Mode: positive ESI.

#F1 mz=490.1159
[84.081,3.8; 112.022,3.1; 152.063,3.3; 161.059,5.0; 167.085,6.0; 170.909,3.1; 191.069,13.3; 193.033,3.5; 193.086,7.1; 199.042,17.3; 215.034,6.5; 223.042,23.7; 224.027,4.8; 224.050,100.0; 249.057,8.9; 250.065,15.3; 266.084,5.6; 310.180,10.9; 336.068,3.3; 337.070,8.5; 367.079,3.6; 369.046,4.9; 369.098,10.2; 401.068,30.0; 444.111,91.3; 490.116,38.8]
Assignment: Not annotated. Elutes at 295 s.

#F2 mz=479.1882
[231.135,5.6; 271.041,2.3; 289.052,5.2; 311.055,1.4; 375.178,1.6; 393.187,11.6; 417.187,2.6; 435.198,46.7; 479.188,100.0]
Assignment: Ion C22H32NaO10+, likely [M+Na]+ of C22H32O10; structure open. Confidence 0.97. Elutes at 300 s.
Possible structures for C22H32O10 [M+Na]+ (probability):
  CC1=CC(=O)CC(C)(C)C1C=CC(C)OC1OC(COC(=O)CC(=O)O)C(O)C(O)C1O (in silico): 16%
  none of these: 84%

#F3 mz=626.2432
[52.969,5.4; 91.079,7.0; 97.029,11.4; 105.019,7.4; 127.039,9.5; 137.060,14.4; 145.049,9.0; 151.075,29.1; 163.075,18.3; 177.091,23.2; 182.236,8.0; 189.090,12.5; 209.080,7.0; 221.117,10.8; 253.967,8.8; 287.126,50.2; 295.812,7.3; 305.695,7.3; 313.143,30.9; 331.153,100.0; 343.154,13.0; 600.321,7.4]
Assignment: Ion C29H40NO14+, likely [M+NH4]+ of C29H36O14; structure open. Confidence 0.94. Elutes at 300 s.
Possible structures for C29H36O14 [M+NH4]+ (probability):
  COc1cc(C2Oc3c(OC)cc(CCCO)cc3C2COC2OC(COC(=O)CC(=O)O)C(O)C(O)C2O)ccc1O (in silico): 12%
  none of these: 88%

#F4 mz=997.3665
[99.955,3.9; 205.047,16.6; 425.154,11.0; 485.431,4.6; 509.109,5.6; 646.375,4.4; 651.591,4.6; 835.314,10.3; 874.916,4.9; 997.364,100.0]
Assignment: No confident match or formula. Elutes at 295 s.

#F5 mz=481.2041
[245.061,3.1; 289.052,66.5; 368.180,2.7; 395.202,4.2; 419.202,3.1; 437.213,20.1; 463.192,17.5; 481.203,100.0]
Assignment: Ion C22H34NaO10+, likely [M+Na]+ of C22H34O10; structure open. Confidence 0.99. Elutes at 298 s.
Possible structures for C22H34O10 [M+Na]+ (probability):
  CC1=CC(O)CC(C)(C)C1C=CC(C)OC1OC(COC(=O)CC(=O)O)C(O)C(O)C1O (in silico): 10%
  CC1=C(C=CC(C)O)C(C)(C)CC(OC2OC(COC(=O)CC(=O)O)C(O)C(O)C2O)C1 (in silico): 4%
  none of these: 86%

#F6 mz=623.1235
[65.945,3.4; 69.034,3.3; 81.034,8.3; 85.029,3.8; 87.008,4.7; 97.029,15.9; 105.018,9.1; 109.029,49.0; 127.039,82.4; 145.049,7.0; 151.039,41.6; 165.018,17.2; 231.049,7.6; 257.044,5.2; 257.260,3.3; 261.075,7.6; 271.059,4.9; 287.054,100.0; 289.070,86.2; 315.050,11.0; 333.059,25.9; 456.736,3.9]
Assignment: Tentative composition C27H27O17+. Confidence 0.71. Elutes at 294 s.

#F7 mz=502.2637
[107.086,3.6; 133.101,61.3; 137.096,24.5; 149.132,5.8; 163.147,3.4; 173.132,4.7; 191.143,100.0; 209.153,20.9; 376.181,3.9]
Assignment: Ion C24H40NO10+, likely [M+NH4]+ of C24H36O10; structure open. Confidence 0.99. Elutes at 302 s.

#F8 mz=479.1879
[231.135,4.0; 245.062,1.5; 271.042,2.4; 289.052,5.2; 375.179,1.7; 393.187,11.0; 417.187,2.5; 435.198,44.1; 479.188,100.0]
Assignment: Ion C22H32NaO10+, likely [M+Na]+ of C22H32O10; structure open. Confidence 0.97. Elutes at 302 s.
Possible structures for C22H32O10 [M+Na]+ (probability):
  CC1=CC(=O)CC(C)(C)C1C=CC(C)OC1OC(COC(=O)CC(=O)O)C(O)C(O)C1O (in silico): 16%
  none of these: 84%

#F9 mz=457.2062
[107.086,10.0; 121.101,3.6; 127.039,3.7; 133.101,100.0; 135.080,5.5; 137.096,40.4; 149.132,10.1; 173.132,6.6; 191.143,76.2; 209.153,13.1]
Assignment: The ion is C22H33O10+. Class: Fatty Acyls. Confidence 1.00. Elutes at 300 s.

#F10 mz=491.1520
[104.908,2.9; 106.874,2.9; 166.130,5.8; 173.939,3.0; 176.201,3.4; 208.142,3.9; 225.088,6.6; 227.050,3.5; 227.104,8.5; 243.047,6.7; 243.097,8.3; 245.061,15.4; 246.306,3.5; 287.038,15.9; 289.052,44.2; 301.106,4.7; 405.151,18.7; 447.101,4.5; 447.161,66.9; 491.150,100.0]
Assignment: Ion C22H28NaO11+, likely [M+Na]+ of C22H28O11; structure open. Confidence 0.96. Elutes at 299 s.

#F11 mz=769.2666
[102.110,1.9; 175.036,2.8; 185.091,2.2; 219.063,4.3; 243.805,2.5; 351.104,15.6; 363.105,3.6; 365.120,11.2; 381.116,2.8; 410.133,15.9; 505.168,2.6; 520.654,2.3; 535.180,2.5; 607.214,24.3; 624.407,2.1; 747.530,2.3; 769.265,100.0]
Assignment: Ion C37H46NaO16+, likely [M+Na]+ of C37H46O16; structure open. Confidence 0.97. Elutes at 299 s.
Possible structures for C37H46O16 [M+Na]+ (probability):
  COc1cc(C2OCC3C(c4cc(OC)c(OC(CO)C(O)c5ccc(OC6OC(CO)C(O)C(O)C6O)c(OC)c5)c(OC)c4)OCC23)ccc1O (in silico): 14%
  COc1cc(C2OC(c3cc(OC)c(OC(CO)C(O)c4ccc(OC5OC(CO)C(O)C(O)C5O)c(OC)c4)c(OC)c3)C3COCC23)ccc1O: 4%
  none of these: 82%

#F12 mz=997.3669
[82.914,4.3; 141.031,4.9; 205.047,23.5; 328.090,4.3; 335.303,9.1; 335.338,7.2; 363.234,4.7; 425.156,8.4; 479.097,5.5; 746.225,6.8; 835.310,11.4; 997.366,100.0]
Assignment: No confident match or formula. Elutes at 297 s.

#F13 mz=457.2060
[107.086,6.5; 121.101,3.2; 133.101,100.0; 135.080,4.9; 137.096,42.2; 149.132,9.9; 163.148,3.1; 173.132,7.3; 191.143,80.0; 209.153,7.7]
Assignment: The ion is C22H33O10+. Confidence 1.00. Elutes at 302 s.

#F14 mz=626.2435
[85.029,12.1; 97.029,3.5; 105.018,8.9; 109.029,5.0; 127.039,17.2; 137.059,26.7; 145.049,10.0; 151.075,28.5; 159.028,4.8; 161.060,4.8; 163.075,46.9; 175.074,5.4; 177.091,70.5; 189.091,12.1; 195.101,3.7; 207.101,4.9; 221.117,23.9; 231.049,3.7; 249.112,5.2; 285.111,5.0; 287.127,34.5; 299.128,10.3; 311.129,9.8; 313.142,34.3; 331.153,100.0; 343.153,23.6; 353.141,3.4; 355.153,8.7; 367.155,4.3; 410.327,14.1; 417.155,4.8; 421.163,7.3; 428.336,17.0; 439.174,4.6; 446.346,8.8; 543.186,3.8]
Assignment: Ion C29H40NO14+, likely [M+NH4]+ of C29H36O14; structure open. Confidence 0.96. Elutes at 297 s.
Possible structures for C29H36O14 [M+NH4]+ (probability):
  COc1cc(C2Oc3c(OC)cc(CCCO)cc3C2COC2OC(COC(=O)CC(=O)O)C(O)C(O)C2O)ccc1O (in silico): 12%
  none of these: 88%

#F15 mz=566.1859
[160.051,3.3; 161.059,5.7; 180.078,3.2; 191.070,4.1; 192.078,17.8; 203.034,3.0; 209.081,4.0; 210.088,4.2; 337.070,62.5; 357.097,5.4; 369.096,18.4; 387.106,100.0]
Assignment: Ion C26H32NO13+, likely [M+NH4]+ of C26H28O13; structure open. Confidence 1.00. Elutes at 292 s.

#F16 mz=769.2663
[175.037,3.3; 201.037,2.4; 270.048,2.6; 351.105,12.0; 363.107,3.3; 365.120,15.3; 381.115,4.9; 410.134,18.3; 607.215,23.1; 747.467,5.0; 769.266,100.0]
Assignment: Ion C37H46NaO16+, likely [M+Na]+ of C37H46O16; structure open. Confidence 0.97. Elutes at 301 s.
Possible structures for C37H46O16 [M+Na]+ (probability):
  COc1cc(C2OCC3C(c4cc(OC)c(OC(CO)C(O)c5ccc(OC6OC(CO)C(O)C(O)C6O)c(OC)c5)c(OC)c4)OCC23)ccc1O (in silico): 14%
  COc1cc(C2OC(c3cc(OC)c(OC(CO)C(O)c4ccc(OC5OC(CO)C(O)C(O)C5O)c(OC)c4)c(OC)c3)C3COCC23)ccc1O: 4%
  none of these: 82%

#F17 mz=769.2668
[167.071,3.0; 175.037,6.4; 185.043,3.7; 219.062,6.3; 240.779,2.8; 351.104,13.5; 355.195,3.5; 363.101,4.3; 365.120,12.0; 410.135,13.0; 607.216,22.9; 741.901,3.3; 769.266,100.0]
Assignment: Ion C37H46NaO16+, likely [M+Na]+ of C37H46O16; structure open. Confidence 0.96. Elutes at 300 s.
Possible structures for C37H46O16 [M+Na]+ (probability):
  COc1cc(C2OCC3C(c4cc(OC)c(OC(CO)C(O)c5ccc(OC6OC(CO)C(O)C(O)C6O)c(OC)c5)c(OC)c4)OCC23)ccc1O (in silico): 14%
  COc1cc(C2OC(c3cc(OC)c(OC(CO)C(O)c4ccc(OC5OC(CO)C(O)C(O)C5O)c(OC)c4)c(OC)c3)C3COCC23)ccc1O: 4%
  none of these: 82%

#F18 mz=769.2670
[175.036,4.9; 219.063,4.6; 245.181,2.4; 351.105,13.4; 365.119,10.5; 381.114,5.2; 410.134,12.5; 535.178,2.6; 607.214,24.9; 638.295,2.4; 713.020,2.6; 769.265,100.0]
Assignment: Ion C37H46NaO16+, likely [M+Na]+ of C37H46O16; structure open. Confidence 0.98. Elutes at 298 s.
Possible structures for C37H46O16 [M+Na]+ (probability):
  COc1cc(C2OCC3C(c4cc(OC)c(OC(CO)C(O)c5ccc(OC6OC(CO)C(O)C(O)C6O)c(OC)c5)c(OC)c4)OCC23)ccc1O (in silico): 14%
  COc1cc(C2OC(c3cc(OC)c(OC(CO)C(O)c4ccc(OC5OC(CO)C(O)C(O)C5O)c(OC)c4)c(OC)c3)C3COCC23)ccc1O: 4%
  none of these: 82%

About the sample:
Species: Chamaemelum nobile
MS platform: Orbitrap Fusion
Sample: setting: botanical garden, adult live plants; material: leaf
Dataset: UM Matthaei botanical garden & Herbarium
